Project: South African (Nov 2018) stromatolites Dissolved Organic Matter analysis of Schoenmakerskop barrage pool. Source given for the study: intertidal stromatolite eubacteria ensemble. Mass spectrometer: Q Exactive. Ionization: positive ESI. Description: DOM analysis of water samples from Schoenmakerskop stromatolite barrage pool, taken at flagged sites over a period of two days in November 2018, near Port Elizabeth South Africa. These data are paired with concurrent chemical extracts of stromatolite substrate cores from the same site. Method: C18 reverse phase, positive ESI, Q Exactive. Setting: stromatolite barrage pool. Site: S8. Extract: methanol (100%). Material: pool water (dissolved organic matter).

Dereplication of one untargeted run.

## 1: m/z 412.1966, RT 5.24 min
strong (>30%): 395.175 395.132 377.160 [C20H25O7+ (H2O + NH3 lost)] 359.149 [C20H23O6+ (2 H2O + NH3 lost)] 349.165 [C19H25O6+ (CH5NO2 lost)] 331.154 [C19H23O5+ (CH7NO3 lost)] 331.117 [C18H19O6+ (C2H11NO2 lost)] 313.143 [C19H21O4+ (CH9NO4 lost)]
medium (5-30%): 377.121 341.138 [C20H21O5+ (H9NO3 lost)]
Annotation?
C20H30NO8+; most likely C20H26O8 as [M+NH4]+. No structure assigned. (p = 0.95)

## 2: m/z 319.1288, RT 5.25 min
strong (>30%): 301.118 [C16H17N2O4+ (H2O lost)]
medium (5-30%): 273.124 [C15H17N2O3+ (CH2O2 lost)] 256.097 [C15H14NO3+ (CH5NO2 lost)] 228.102 [C14H14NO2+ (C2H5NO3 lost)] 216.102 [C13H14NO2+ (C3H5NO3 lost)] 188.107 [C12H14NO+ (C4H5NO4 lost)]
weak (<5%): 301.146 287.139 255.111 99.044 [C5H7O2+]
What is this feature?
Composition C16H19N2O5+; not identified further. (p = 0.98)

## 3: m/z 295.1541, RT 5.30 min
strong (>30%): 295.151 [C16H23O5+ precursor] 277.144 [C16H21O4+ (H2O lost)]
medium (5-30%): 231.138 [C15H19O2+ (CH2O2 + H2O lost)] 161.096 [C11H13O+ (C5H10O4 lost)] 149.096 [C10H13O+ (C6H10O4 lost)] 135.080 131.086 [C10H11+ (C6H12O5 lost)] 119.086 [C9H11+ (C7H12O5 lost)] 109.065 [C7H9O+ (C9H14O4 lost)] 107.086 [C8H11+ (C8H12O5 lost)]
What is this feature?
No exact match. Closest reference: Dihydroartemisinin, CC1CCC2C(C)C(O)OC3OC4(C)CCC1C32OO4 ([M+H-H2O]+ 267.1591), shifted by +27.9949 (+CO). That gives C16H23O5+. Treat the relationship as a lead only.

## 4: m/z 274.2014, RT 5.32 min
strong (>30%): 274.202 [C14H28NO4+ precursor] 214.180 [C12H24NO2+ (C2H4O2 lost)] 116.071 [C5H10NO2+ (C9H18O2 lost)]
medium (5-30%): 257.139 239.128 162.076 [C6H12NO4+ (C8H16 lost)] 102.055 [C4H8NO2+ (C10H20O2 lost)] 99.044 [C5H7O2+ (C9H21NO2 lost)]
weak (<5%): 242.081 84.044 [C4H6NO+ (C10H22O3 lost)]
Best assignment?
C14H28NO4+; most likely C14H27NO4 as [M+H]+. No structure assigned. Likely class: Carboxylic acids and derivatives. (p = 0.92).
Ranked candidates for C14H27NO4 [M+H]+: CCCCCC(CC)NC(C(=O)O)C(C)OC(C)=O, p=21% | 3-[2-carboxyethyl(octyl)amino]propanoic acid, CCCCCCCCN(CCC(=O)O)CCC(=O)O, p=8% | CCCCCC(CC)NC(CCCC(=O)O)C(=O)O, p=6% | 3-[2-carboxyethyl(2-ethylhexyl)amino]propanoic acid, CCCCC(CC)CN(CCC(=O)O)CCC(=O)O, p=4% | something else, p=61%

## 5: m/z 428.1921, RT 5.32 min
strong (>30%): 411.167 393.154 [C20H25O8+ (H2O + NH3 lost)] 375.141 365.160 [C19H25O7+ (CH5NO2 lost)] 347.149 [C19H23O6+ (CH7NO3 lost)] 329.139 [C19H21O5+ (CH9NO4 lost)]
medium (5-30%): 375.181 319.154 [C18H23O5+ (C2H7NO4 lost)] 305.138 [C17H21O5+ (C3H9NO4 lost)] 287.128 [C17H19O4+ (C3H11NO5 lost)]
Which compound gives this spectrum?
C20H30NO9+; most likely C20H26O9 as [M+NH4]+. No structure assigned. (p = 0.95)

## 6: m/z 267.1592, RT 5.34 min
strong (>30%): 267.158 [C15H23O4+ precursor] 249.149 [C15H21O3+ (H2O lost)] 249.112 231.138 [C15H19O2+ (2 H2O lost)] 209.117 [C12H17O3+ (C3H6O lost)] 203.107 [C13H15O2+ (C2H8O2 lost)] 124.076
medium (5-30%): 157.101 [C12H13+ (C3H10O4 lost)] 145.101 [C11H13+ (C4H10O4 lost)] 99.044 [C5H7O2+ (C10H16O2 lost)]
What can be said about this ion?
Composition C15H23O4+; not identified further. (p = 1.00).
Ranked candidates: Dihydroartemisinin, CC1CCC2C(C)C(O)OC3OC4(C)CCC1C32OO4 as [M+H-H2O]+, p=12% | CC1=COC2OC3(C)CCC4C(C)CCC1C24OO3 as [M+H]+, p=5% | C=C1CCC2C(C)C(=O)OC2C(O)C2(C)CCC1O2 as [M+H]+, p=5% | caruifolin A, CC1=CC2OC(=O)C(C)C2CCC2(C)OC1CC2O as [M+H]+, p=3% | CC1C(=O)OC2CC(C)(O)C3CC4OC4(C)C3CC21 as [M+H]+, p=3% | something else, p=72%

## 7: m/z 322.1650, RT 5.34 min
strong (>30%): 322.165 [C17H24NO5+ precursor] 276.159 [C16H22NO3+ (CH2O2 lost)] 154.050 [C7H8NO3+ (C10H16O2 lost)]
medium (5-30%): 304.154 [C17H22NO4+ (H2O lost)] 245.141 [C15H19NO2+•] 230.117 [C14H16NO2+ (C3H8O3 lost)] 216.102 [C13H14NO2+ (C4H10O3 lost)] 182.081 [C9H12NO3+ (C8H12O2 lost)] 168.065 [C8H10NO3+ (C9H14O2 lost)]
weak (<5%): 123.117 [C9H15+ (C8H9NO5 lost)]
What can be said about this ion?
C17H24NO5+; most likely C17H23NO5 as [M+H]+. No structure assigned. (p = 0.99)

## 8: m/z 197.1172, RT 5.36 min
strong (>30%): 197.117 [C11H17O3+ precursor] 155.106 [C9H15O2+ (C2H2O lost)]
medium (5-30%): 139.075 [C8H11O2+ (C3H6O lost)] 125.096 [C8H13O+ (C3H4O2 lost)] 111.080 [C7H11O+ (C4H6O2 lost)] 109.101 [C8H13+ (C3H4O3 lost)] 107.085 [C8H11+ (C3H6O3 lost)] 85.101 [C6H13+ (C5H4O3 lost)] 83.086 [C6H11+ (C5H6O3 lost)]
weak (<5%): 97.065
Best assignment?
Composition C11H17O3+; not identified further. (p = 1.00)

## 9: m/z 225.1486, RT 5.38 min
strong (>30%): 225.147 [C13H21O3+ precursor] 207.137 [C13H19O2+ (H2O lost)] 189.127 [C13H17O+ (2 H2O lost)] 149.096 [C10H13O+ (C3H8O2 lost)] 147.117 [C11H15+ (C2H6O3 lost)] 123.080 109.101 [C8H13+ (C5H8O3 lost)] 99.044 [C5H7O2+ (C8H14O lost)]
medium (5-30%): 121.101 107.086 [C8H11+ (C5H10O3 lost)]
What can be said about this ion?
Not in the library, but it fragments like 7-methylidene-10-oxo-4-propan-2-ylundec-5-enoic acid (C=C(C=CC(CCC(=O)O)C(C)C)CCC(C)=O) offset by -28.0313 = -C2H4. So [M+H]+ of C13H20O3. Treat the relationship as a lead only.

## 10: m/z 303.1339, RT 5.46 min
strong (>30%): 303.130 285.120 271.144 271.108 [C15H15N2O3+ (CH4O lost)] 268.163 257.128 [C15H17N2O2+ (CH2O2 lost)]
medium (5-30%): 250.152 243.139 243.112 [C14H15N2O2+ (C2H4O2 lost)] 210.121
What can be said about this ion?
Composition C16H19N2O4+; not identified further. (p = 0.99)

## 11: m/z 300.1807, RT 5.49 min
strong (>30%): 265.143 [C15H21O4+ (H2O + NH3 lost)] 247.133 [C15H19O3+ (2 H2O + NH3 lost)] 219.138 [C14H19O2+ (CH7NO3 lost)] 215.091 [C10H15O5+ (C5H11N lost)] 201.127 [C14H17O+ (CH9NO4 lost)] 197.081 [C10H13O4+ (C5H13NO lost)] 191.107 [C12H15O2+ (C3H11NO3 lost)] 151.075 [C9H11O2+ (C6H15NO3 lost)] 145.101 [C11H13+ (C4H13NO5 lost)]
medium (5-30%): 173.132 [C13H17+ (C2H9NO5 lost)]
What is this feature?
C15H26NO5+; most likely C15H22O5 as [M+NH4]+. No structure assigned. (p = 0.99)

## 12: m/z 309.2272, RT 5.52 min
strong (>30%): 117.091 [C6H13O2+ (C9H20O4 lost)]
medium (5-30%): 291.124 277.144 273.148 245.116 231.101 203.106 175.133 [C9H19O3+ (C6H14O3 lost)] 121.101 109.065 [C7H9O+]
Best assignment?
C15H33O6+; most likely C15H32O6 as [M+H]+. No structure assigned. (p = 0.96)

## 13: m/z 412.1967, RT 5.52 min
strong (>30%): 395.173 377.159 [C20H25O7+ (H2O + NH3 lost)] 359.148 [C20H23O6+ (2 H2O + NH3 lost)] 349.165 [C19H25O6+ (CH5NO2 lost)] 331.154 [C19H23O5+ (CH7NO3 lost)] 313.143 [C19H21O4+ (CH9NO4 lost)]
medium (5-30%): 377.121 285.149 [C18H21O3+ (C2H9NO5 lost)] 277.119 271.133 [C17H19O3+ (C3H11NO5 lost)]
What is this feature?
C20H30NO8+; most likely C20H26O8 as [M+NH4]+. No structure assigned. (p = 0.96)

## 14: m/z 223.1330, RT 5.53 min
strong (>30%): 223.133 [C13H19O3+ precursor] 205.122 [C13H17O2+ (H2O lost)] 181.122 [C11H17O2+ (C2H2O lost)] 163.112 [C11H15O+ (C2H4O2 lost)] 125.096 [C8H13O+ (C5H6O2 lost)] 107.085 [C8H11+ (C5H8O3 lost)] 83.086 [C6H11+ (C7H8O3 lost)]
medium (5-30%): 159.117 [C12H15+ (CH2O2 + H2O lost)] 150.027 97.028 [C5H5O2+ (C8H14O lost)]
Best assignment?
Composition C13H19O3+; not identified further. (p = 1.00)

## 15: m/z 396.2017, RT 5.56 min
strong (>30%): 379.176 [C20H27O7+ (NH3 lost)] 379.138 361.165 [C20H25O6+ (H2O + NH3 lost)] 361.127 343.154 [C20H23O5+ (2 H2O + NH3 lost)] 333.170 [C19H25O5+ (CH5NO2 lost)] 333.133 [C18H21O6+ (C2H9NO lost)] 315.159 [C19H23O4+ (CH7NO3 lost)] 315.123 [C18H19O5+ (C2H11NO2 lost)] 297.148 [C19H21O3+ (CH9NO4 lost)]
Identity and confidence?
C20H30NO7+; most likely C20H26O7 as [M+NH4]+. No structure assigned. (p = 0.95)

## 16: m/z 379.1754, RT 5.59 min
strong (>30%): 379.174 [C20H27O7+ precursor] 361.165 [C20H25O6+ (H2O lost)] 315.159 [C19H23O4+ (CH2O2 + H2O lost)]
medium (5-30%): 361.126 343.154 [C20H23O5+ (2 H2O lost)] 333.171 297.148 [C19H21O3+ (CH6O4 lost)] 269.153 [C18H21O2+ (C2H6O5 lost)] 255.138 [C17H19O2+ (C3H8O5 lost)] 147.080 [C10H11O+]
Annotation?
Composition C20H27O7+; not identified further. (p = 1.00)

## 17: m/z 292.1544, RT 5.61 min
strong (>30%): 292.155 [C16H22NO4+ precursor] 274.144 [C16H20NO3+ (H2O lost)] 246.149 [C15H20NO2+ (CH2O2 lost)]
medium (5-30%): 248.164 [C15H22NO2+ (CO2 lost)] 234.157 216.146 152.070 [C8H10NO2+ (C8H12O2 lost)] 138.055 [C7H8NO2+ (C9H14O2 lost)] 124.039 [C6H6NO2+ (C10H16O2 lost)] 123.117 [C9H15+ (C7H7NO4 lost)]
Best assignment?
C16H22NO4+; most likely C16H21NO4 as [M+H]+. No structure assigned. (p = 0.93)

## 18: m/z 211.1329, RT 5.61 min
strong (>30%): 211.133 [C12H19O3+ precursor] 169.122 [C10H17O2+ (C2H2O lost)] 85.028 [C4H5O2+ (C8H14O lost)]
medium (5-30%): 153.091 [C9H13O2+ (C3H6O lost)] 125.096 [C8H13O+ (C4H6O2 lost)] 111.080 [C7H11O+ (C5H8O2 lost)] 109.101 [C8H13+ (C4H6O3 lost)] 107.085 [C8H11+ (C4H8O3 lost)] 95.049 [C6H7O+ (C6H12O2 lost)] 83.086 [C6H11+ (C6H8O3 lost)]
What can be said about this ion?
Composition C12H19O3+; not identified further. (p = 1.00)

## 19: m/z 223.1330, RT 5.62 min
strong (>30%): 223.133 [C13H19O3+ precursor] 205.122 [C13H17O2+ (H2O lost)] 187.112 [C13H15O+ (2 H2O lost)] 159.117 [C12H15+ (CH2O2 + H2O lost)] 147.080 [C10H11O+ (C3H8O2 lost)] 107.085 [C8H11+ (C5H8O3 lost)]
medium (5-30%): 181.122 [C11H17O2+ (C2H2O lost)] 163.075 [C10H11O2+ (C3H8O lost)] 149.060 [C9H9O2+ (C4H10O lost)] 119.085 [C9H11+ (C4H8O3 lost)]
What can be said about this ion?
Composition C13H19O3+; not identified further. (p = 1.00)

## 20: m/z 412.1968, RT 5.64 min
strong (>30%): 395.173 377.160 [C20H25O7+ (H2O + NH3 lost)] 359.149 [C20H23O6+ (2 H2O + NH3 lost)] 349.164 [C19H25O6+ (CH5NO2 lost)] 331.154 [C19H23O5+ (CH7NO3 lost)] 313.143 [C19H21O4+ (CH9NO4 lost)]
medium (5-30%): 317.138 [C18H21O5+ (C2H9NO3 lost)] 303.159 [C18H23O4+ (C2H7NO4 lost)] 285.148 [C18H21O3+ (C2H9NO5 lost)] 271.133 [C17H19O3+ (C3H11NO5 lost)]
Identity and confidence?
C20H30NO8+; most likely C20H26O8 as [M+NH4]+. No structure assigned. (p = 0.95)

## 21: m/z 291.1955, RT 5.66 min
strong (>30%): 233.154 [C15H21O2+ (C3H6O lost)] 215.143 [C15H19O+ (C3H8O2 lost)]
medium (5-30%): 273.185 [C18H25O2+ (H2O lost)] 151.111 [C10H15O+ (C8H12O2 lost)] 141.127 [C9H17O+ (C9H10O2 lost)] 133.101 123.117 [C9H15+ (C9H12O3 lost)] 121.101 95.049 [C6H7O+ (C12H20O2 lost)] 81.069 [C6H9+]
Best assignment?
Composition C18H27O3+; not identified further. (p = 1.00)

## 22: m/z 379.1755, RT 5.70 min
strong (>30%): 379.173 [C20H27O7+ precursor] 361.164 [C20H25O6+ (H2O lost)] 343.154 [C20H23O5+ (2 H2O lost)]
medium (5-30%): 362.164 361.126 333.171 [C19H25O5+ (CH2O2 lost)] 315.159 [C19H23O4+ (CH2O2 + H2O lost)] 301.144 [C18H21O4+ (C2H6O3 lost)] 297.149 [C19H21O3+ (CH6O4 lost)] 135.080
Which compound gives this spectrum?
Composition C20H27O7+; not identified further. (p = 1.00)

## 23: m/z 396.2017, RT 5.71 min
strong (>30%): 379.176 [C20H27O7+ (NH3 lost)] 379.138 361.165 [C20H25O6+ (H2O + NH3 lost)] 361.127 343.154 [C20H23O5+ (2 H2O + NH3 lost)] 333.170 [C19H25O5+ (CH5NO2 lost)] 333.133 [C18H21O6+ (C2H9NO lost)] 315.159 [C19H23O4+ (CH7NO3 lost)] 297.148 [C19H21O3+ (CH9NO4 lost)]
medium (5-30%): 315.123 [C18H19O5+ (C2H11NO2 lost)]
Identity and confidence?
C20H30NO7+; most likely C20H26O7 as [M+NH4]+. No structure assigned. (p = 0.95)

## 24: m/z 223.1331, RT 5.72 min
strong (>30%): 223.133 [C13H19O3+ precursor] 205.122 [C13H17O2+ (H2O lost)] 181.122 163.112 [C11H15O+ (C2H4O2 lost)] 125.096 [C8H13O+ (C5H6O2 lost)] 107.085 [C8H11+ (C5H8O3 lost)] 83.086 [C6H11+ (C7H8O3 lost)]
medium (5-30%): 159.117 121.101 97.028 [C5H5O2+ (C8H14O lost)]
What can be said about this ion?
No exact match. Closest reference: 2-(6-hydroxy-6-methyloctyl)-2H-furan-5-one, CCC(C)(O)CCCCCC1C=CC(=O)O1 ([M+H-H2O]+ 209.1536), shifted by +13.9793 (+O -H2). That gives C13H19O3+. The scaffold is a hypothesis.

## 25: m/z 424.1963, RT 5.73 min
strong (>30%): 407.171 [C21H27O8+ (NH3 lost)] 389.160 [C21H25O7+ (H2O + NH3 lost)] 371.149 [C21H23O6+ (2 H2O + NH3 lost)] 361.165 [C20H25O6+ (CH5NO2 lost)] 343.154 [C20H23O5+ (CH7NO3 lost)]
medium (5-30%): 389.197 329.139 [C19H21O5+ (C2H9NO3 lost)] 325.144 [C20H21O4+ (CH9NO4 lost)] 315.159 [C19H23O4+ (C2H7NO4 lost)] 297.148 [C19H21O3+ (C2H9NO5 lost)]
Identity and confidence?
Composition C21H30NO8+; not identified further. (p = 0.99)

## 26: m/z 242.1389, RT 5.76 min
strong (>30%): 225.112 [C12H17O4+ (NH3 lost)] 224.237 178.086 [C10H12NO2+ (C2H8O2 lost)] 167.070 [C9H11O3+ (C3H9NO lost)] 165.091 [C10H13O2+ (C2H7NO2 lost)] 97.028 [C5H5O2+ (C7H15NO2 lost)]
medium (5-30%): 147.080 [C10H11O+ (C2H9NO3 lost)] 126.128 109.101 [C8H13+ (C4H7NO4 lost)] 75.044 [C3H7O2+ (C9H13NO2 lost)]
What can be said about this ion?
Composition C12H20NO4+; not identified further. (p = 1.00)

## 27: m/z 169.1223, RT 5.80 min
strong (>30%): 151.112 [C10H15O+ (H2O lost)] 109.101 [C8H13+ (C2H4O2 lost)]
medium (5-30%): 123.117 [C9H15+ (CH2O2 lost)] 111.080 [C7H11O+ (C3H6O lost)] 109.065 [C7H9O+ (C3H8O lost)] 107.086 [C8H11+ (C2H6O2 lost)] 99.044 [C5H7O2+ (C5H10 lost)] 95.049 [C6H7O+ (C4H10O lost)] 93.070 [C7H9+ (C3H8O2 lost)] 81.070 [C6H9+ (C4H8O2 lost)]
Identity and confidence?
Composition C10H17O2+; not identified further. (p = 1.00)

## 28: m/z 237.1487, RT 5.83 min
strong (>30%): 237.148 [C14H21O3+ precursor]
medium (5-30%): 219.138 [C14H19O2+ (H2O lost)] 195.101 [C11H15O3+ (C3H6 lost)] 177.127 [C12H17O+ (C2H4O2 lost)] 177.091 [C11H13O2+ (C3H8O lost)] 175.075 [C11H11O2+ (C3H10O lost)] 163.075 [C10H11O2+ (C4H10O lost)] 159.117 [C12H15+ (C2H6O3 lost)] 153.091 [C9H13O2+ (C5H8O lost)] 135.080
Annotation?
Composition C14H21O3+; not identified further. (p = 1.00)

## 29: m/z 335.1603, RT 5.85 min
strong (>30%): 303.134 [C16H19N2O4+ (CH4O lost)] 257.128 [C15H17N2O2+ (C2H6O3 lost)]
medium (5-30%): 285.123 [C16H17N2O3+ (CH6O2 lost)] 259.144 [C15H19N2O2+ (C2H4O3 lost)] 229.134 [C14H17N2O+ (C3H6O4 lost)]
What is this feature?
C17H23N2O5+; most likely C17H22N2O5 as [M+H]+. No structure assigned. (p = 0.96)

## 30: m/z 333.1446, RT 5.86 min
strong (>30%): 301.118 [C16H17N2O4+ (CH4O lost)] 283.108 [C16H15N2O3+ (CH6O2 lost)] 241.097 [C14H13N2O2+ (C3H8O3 lost)]
medium (5-30%): 255.113 [C15H15N2O2+ (C2H6O3 lost)] 240.089 229.097 [C13H13N2O2+ (C4H8O3 lost)] 226.074 [C13H10N2O2+•] 150.091 [C9H12NO+ (C8H9NO4 lost)]
weak (<5%): 287.136 213.102 [C13H13N2O+ (C4H8O4 lost)]
Identity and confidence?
C17H21N2O5+; most likely C17H20N2O5 as [M+H]+. No structure assigned. (p = 0.94)

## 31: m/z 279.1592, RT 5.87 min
strong (>30%): 279.159 [C16H23O4+ precursor] 261.149 [C16H21O3+ (H2O lost)] 137.060 [C8H9O2+ (C8H14O2 lost)]
medium (5-30%): 261.113 219.137 [C14H19O2+ (C2H4O2 lost)] 219.101 [C13H15O3+ (C3H8O lost)] 215.107 [C14H15O2+ (C2H8O2 lost)] 201.127 [C14H17O+ (C2H6O3 lost)] 177.091 [C11H13O2+ (C5H10O2 lost)] 175.112 [C12H15O+ (C4H8O3 lost)]
Best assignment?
Composition C16H23O4+; not identified further. (p = 1.00)

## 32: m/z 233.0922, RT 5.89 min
strong (>30%): 233.093 [C12H13N2O3+ precursor] 205.097 [C11H13N2O2+ (CO lost)] 189.102 [C11H13N2O+ (CO2 lost)]
medium (5-30%): 215.142 187.087 [C11H11N2O+ (CH2O2 lost)] 161.107 [C10H13N2+ (C2O3 lost)] 159.117 159.092 [C10H11N2+ (C2H2O3 lost)] 145.101 [C11H13+ (CN2O3 lost)]
weak (<5%): 173.096
Identity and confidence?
C12H13N2O3+; most likely C12H12N2O3 as [M+H]+. No structure assigned. Likely class: Diazanaphthalenes. (p = 0.86).
Ranked candidates for C12H12N2O3 [M+H]+: 4,6,7-trimethyl-3-oxoquinoxaline-2-carboxylic acid, Cc1cc2nc(C(=O)O)c(=O)n(C)c2cc1C, p=23% | 2-(6,7-dimethyl-3-oxo-4H-quinoxalin-2-yl)acetic acid, Cc1cc2nc(CC(=O)O)c(=O)[nH]c2cc1C, p=7% | something else, p=70%

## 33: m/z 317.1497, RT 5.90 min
strong (>30%): 194.081 [C10H12NO3+ (C7H9NO lost)] 166.086 [C9H12NO2+ (C8H9NO2 lost)] 148.076 [C9H10NO+ (C8H11NO3 lost)]
medium (5-30%): 299.138 [C17H19N2O3+ (H2O lost)] 271.144 [C16H19N2O2+ (CH2O2 lost)] 257.128 [C15H17N2O2+ (C2H4O2 lost)] 229.134 [C14H17N2O+ (C3H4O3 lost)] 176.071 [C10H10NO2+ (C7H11NO2 lost)] 174.091 [C11H12NO+ (C6H9NO3 lost)] 136.076 [C8H10NO+ (C9H11NO3 lost)]
Which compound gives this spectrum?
C17H21N2O4+; most likely C17H20N2O4 as [M+H]+. No structure assigned. (p = 0.85).
Ranked candidates for C17H20N2O4 [M+H]+: Cc1c(C=O)[nH]c(Cc2[nH]c(C=O)c(C)c2CCC(=O)O)c1C (in silico), p=13% | Cc1c(C=O)[nH]c(Cc2[nH]c(C=O)c(CCC(=O)O)c2C)c1C (in silico), p=3% | something else, p=84%

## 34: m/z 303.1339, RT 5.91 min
strong (>30%): 257.128 [C15H17N2O2+ (CH2O2 lost)]
medium (5-30%): 303.133 [C16H19N2O4+ precursor] 285.123 [C16H17N2O3+ (H2O lost)] 243.113 [C14H15N2O2+ (C2H4O2 lost)] 229.134 [C14H17N2O+ (C2H2O3 lost)]
weak (<5%): 259.144 247.096 229.100 214.124 212.107
What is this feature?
Composition C16H19N2O4+; not identified further. (p = 1.00)

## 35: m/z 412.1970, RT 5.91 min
strong (>30%): 395.170 [C20H27O8+ (NH3 lost)] 377.159 [C20H25O7+ (H2O + NH3 lost)] 359.149 [C20H23O6+ (2 H2O + NH3 lost)] 349.165 [C19H25O6+ (CH5NO2 lost)] 331.154 [C19H23O5+ (CH7NO3 lost)] 271.133 [C17H19O3+ (C3H11NO5 lost)]
medium (5-30%): 317.139 [C18H21O5+ (C2H9NO3 lost)] 313.143 [C19H21O4+ (CH9NO4 lost)] 303.159 [C18H23O4+ (C2H7NO4 lost)] 285.149 [C18H21O3+ (C2H9NO5 lost)]
Identity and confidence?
C20H30NO8+; most likely C20H26O8 as [M+NH4]+. No structure assigned. (p = 0.95)

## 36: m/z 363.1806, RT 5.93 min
strong (>30%): 363.179 [C20H27O6+ precursor] 345.170 [C20H25O5+ (H2O lost)]
medium (5-30%): 345.134 327.159 [C20H23O4+ (2 H2O lost)] 317.176 317.139 [C18H21O5+ (C2H6O lost)] 313.117 299.165 [C19H23O3+ (CH2O2 + H2O lost)] 299.128 [C18H19O4+ (C2H8O2 lost)] 109.065 [C7H9O+]
Best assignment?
C20H27O6+; most likely C20H26O6 as [M+H]+. No structure assigned. (p = 0.83)

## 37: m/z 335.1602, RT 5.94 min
strong (>30%): 303.134 [C16H19N2O4+ (CH4O lost)] 285.123 [C16H17N2O3+ (CH6O2 lost)] 257.128 [C15H17N2O2+ (C2H6O3 lost)]
medium (5-30%): 243.113 [C14H15N2O2+ (C3H8O3 lost)]
weak (<5%): 229.134 [C14H17N2O+ (C3H6O4 lost)] 215.082
Best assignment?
C17H23N2O5+; most likely C17H22N2O5 as [M+H]+. No structure assigned. (p = 0.93)

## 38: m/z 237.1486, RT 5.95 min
strong (>30%): 237.148 [C14H21O3+ precursor] 219.138 [C14H19O2+ (H2O lost)] 191.143 [C13H19O+ (CH2O2 lost)] 177.127 [C12H17O+ (C2H4O2 lost)] 173.132 [C13H17+ (CH2O2 + H2O lost)]
medium (5-30%): 222.052 219.104 145.101 [C11H13+ (C3H8O3 lost)] 131.086 [C10H11+ (C4H10O3 lost)] 107.085 [C8H11+ (C6H10O3 lost)]
Identity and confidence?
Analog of parthenolide (C=C1C(=O)OC2C1CCC(C)=CCCC1(C)OC21); mass difference -12.0000, -C. Formula C14H20O3, [M+H]+. The link is tentative.
